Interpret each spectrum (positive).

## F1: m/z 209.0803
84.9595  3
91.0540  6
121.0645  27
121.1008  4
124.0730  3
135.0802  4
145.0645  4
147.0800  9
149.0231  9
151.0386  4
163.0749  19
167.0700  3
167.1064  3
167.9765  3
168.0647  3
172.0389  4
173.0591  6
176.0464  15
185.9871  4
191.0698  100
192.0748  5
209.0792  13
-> Ion formula C11H13O4+; adduct and structure open. Retention 98 s.

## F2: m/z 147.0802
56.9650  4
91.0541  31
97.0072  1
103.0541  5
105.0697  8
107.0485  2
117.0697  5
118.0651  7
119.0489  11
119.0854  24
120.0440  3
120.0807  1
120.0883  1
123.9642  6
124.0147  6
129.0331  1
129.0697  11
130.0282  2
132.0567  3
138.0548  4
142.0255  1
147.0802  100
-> Ion formula C10H11O+; adduct and structure open. Class: Benzene and substituted derivatives. Retention 115 s.

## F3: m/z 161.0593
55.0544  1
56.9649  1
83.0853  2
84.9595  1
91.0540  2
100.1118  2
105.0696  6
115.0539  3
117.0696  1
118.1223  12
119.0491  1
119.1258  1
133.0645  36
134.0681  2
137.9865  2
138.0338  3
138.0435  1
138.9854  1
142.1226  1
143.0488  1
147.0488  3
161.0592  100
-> Ion formula C10H9O2+; adduct and structure open. Retention 132 s.

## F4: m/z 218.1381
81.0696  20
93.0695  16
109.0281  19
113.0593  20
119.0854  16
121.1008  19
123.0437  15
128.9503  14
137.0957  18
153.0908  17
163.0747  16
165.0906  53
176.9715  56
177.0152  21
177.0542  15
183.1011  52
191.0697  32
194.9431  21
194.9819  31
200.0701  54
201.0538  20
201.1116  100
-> C10H20NO4+; most likely C10H16O4 as [M+NH4]+. No structure assigned. Retention 101 s.

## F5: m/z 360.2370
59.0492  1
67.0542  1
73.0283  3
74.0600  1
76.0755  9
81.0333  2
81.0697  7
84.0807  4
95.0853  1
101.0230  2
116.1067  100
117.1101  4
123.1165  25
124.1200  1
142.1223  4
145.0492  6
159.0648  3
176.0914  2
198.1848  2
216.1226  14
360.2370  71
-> C18H34NO6+; most likely C18H33NO6 as [M+H]+. No structure assigned. Retention 132 s.

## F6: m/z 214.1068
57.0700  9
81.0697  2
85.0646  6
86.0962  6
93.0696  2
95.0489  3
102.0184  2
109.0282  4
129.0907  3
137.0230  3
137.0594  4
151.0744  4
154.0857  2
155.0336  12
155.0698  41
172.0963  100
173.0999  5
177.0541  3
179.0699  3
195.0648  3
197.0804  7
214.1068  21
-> Ion formula C10H16NO4+; adduct and structure open. Retention 129 s.

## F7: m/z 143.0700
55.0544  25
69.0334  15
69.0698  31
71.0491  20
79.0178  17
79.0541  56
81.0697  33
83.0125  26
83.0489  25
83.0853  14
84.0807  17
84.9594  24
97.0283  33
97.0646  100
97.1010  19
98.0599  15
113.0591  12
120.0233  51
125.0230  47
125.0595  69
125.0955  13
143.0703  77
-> Level 4: C7H11O3+. Retention 109 s.

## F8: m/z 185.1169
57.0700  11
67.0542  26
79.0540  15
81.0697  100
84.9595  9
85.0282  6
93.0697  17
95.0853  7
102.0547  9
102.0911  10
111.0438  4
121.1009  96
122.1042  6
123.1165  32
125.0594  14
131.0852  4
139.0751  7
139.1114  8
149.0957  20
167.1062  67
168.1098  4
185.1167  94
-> C10H17O3+; most likely C10H16O3 as [M+H]+. No structure assigned. Retention 128 s.

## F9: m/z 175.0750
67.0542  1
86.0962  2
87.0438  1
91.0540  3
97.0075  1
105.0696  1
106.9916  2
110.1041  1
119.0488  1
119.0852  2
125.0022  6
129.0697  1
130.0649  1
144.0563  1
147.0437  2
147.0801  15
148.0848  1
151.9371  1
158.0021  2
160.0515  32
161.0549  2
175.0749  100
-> Ion formula C11H11O2+; adduct and structure open. Retention 125 s.
Possible structures for C11H10O2 [M+H]+ (probability): Menadiol, Cc1cc(O)c2ccccc2c1O (0.18); not listed (0.82)

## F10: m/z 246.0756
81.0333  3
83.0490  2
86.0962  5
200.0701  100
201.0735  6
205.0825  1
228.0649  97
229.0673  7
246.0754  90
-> C13H12NO4+; most likely C13H11NO4 as [M+H]+. No structure assigned. Retention 126 s.

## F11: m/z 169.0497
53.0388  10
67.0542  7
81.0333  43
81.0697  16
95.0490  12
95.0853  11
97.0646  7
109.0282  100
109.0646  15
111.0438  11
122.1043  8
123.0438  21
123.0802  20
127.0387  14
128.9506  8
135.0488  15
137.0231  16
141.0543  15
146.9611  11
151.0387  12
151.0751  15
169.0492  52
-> Ion formula C8H9O4+; adduct and structure open. Retention 116 s.

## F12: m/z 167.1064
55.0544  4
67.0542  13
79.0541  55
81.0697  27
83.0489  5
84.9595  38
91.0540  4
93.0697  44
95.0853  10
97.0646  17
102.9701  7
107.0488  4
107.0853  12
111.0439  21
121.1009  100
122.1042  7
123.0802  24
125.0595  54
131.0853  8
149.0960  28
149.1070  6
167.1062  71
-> Ion formula C10H15O2+; adduct and structure open. Retention 111 s.

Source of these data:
Organism: Alternaria
MS platform: Q Exactive
Sample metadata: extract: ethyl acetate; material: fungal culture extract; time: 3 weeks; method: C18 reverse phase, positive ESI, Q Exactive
Dataset: Chemical and Genetic Fungal Diversity
